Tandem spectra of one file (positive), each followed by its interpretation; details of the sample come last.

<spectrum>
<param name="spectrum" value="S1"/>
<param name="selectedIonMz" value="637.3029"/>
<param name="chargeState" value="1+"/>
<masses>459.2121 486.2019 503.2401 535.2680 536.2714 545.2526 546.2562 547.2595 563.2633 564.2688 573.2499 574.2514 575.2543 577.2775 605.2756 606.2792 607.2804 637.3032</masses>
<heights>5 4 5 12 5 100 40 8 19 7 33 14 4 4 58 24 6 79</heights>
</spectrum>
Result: Ion C37H41N4O6+, likely [M+H]+ of C37H40N4O6; structure open. Class: Tetrapyrroles and derivatives. tR 256 s.
Peaks: 535.2680 = C30H37N3O6+•; 545.2526 = C31H35N3O6+•; 563.2633 = C34H35N4O4+; 573.2499 = C35H33N4O4+; 605.2756 = C36H37N4O5+; 637.3032 = precursor
Candidates for C37H40N4O6 [M+H]+, with the chance of each: 33% C=Cc1c(C)c2cc3[nH]c(cc4nc(c(CC(=O)OC)c5nc(cc1[nH]2)C(C)=C5C(=O)OC)C(CCC(=O)OC)C4C)c(C)c3C=C; 3% C=Cc1cc2cc3[nH]c(cc4nc(cc5nc(cc1[nH]2)C(C)=C5CCC(=O)OC)C(CCC(=O)OC)=C4C)c(C)c3CCC(=O)OC; 64% not listed

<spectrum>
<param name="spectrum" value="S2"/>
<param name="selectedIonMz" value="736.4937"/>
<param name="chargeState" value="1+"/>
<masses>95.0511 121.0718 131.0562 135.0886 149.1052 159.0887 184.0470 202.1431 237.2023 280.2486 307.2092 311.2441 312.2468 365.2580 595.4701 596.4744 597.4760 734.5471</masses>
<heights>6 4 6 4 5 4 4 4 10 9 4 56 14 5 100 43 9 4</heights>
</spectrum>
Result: Fragments are those of a phosphatidylethanolamine. Mass fits PE 36:6, C41H70NO8P, as [M+H]+. Sum composition; the individual chains are not resolved. tR 276 s.

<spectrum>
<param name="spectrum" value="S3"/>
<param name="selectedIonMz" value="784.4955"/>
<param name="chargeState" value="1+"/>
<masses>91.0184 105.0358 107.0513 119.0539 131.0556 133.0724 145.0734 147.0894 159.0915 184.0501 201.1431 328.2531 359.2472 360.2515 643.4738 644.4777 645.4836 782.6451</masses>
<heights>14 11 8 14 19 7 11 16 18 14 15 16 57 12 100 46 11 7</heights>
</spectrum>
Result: [M+H]+ of PE 40:10, C45H70NO8P (rule-based lipid annotation). tR 258 s.
Peaks: 643.4738 = C43H63O4+

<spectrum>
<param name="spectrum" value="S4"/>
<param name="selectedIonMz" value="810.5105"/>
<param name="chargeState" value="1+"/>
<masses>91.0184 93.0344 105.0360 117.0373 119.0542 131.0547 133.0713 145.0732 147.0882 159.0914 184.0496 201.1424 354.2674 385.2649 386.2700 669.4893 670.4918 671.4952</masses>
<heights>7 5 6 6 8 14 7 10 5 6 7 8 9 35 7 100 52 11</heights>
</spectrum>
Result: Fragments are those of a phosphatidylethanolamine. Mass fits PE 42:11, C47H72NO8P, as [M+H]+. tR 264 s.
Peaks: 93.0344 = C6H5O+; 669.4893 = C45H65O4+

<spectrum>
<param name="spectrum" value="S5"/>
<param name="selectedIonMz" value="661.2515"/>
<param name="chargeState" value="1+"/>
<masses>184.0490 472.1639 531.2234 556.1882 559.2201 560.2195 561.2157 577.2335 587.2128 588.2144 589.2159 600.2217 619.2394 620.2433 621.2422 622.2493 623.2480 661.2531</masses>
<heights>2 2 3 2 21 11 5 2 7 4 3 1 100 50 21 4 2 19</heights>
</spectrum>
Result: Level 4: C36H31F2N8O3+. tR 174 s.
Peaks: 559.2201 = C31H27N8O3+; 588.2144 = C33H27FN7O3+; 661.2531 = precursor

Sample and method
Organism or sample type: Pseudo-nitzschia multistriata
MS platform: impact HD
Run details: material: cells (endometabolome)
Data set: Pseudo-nitzschia multistriata
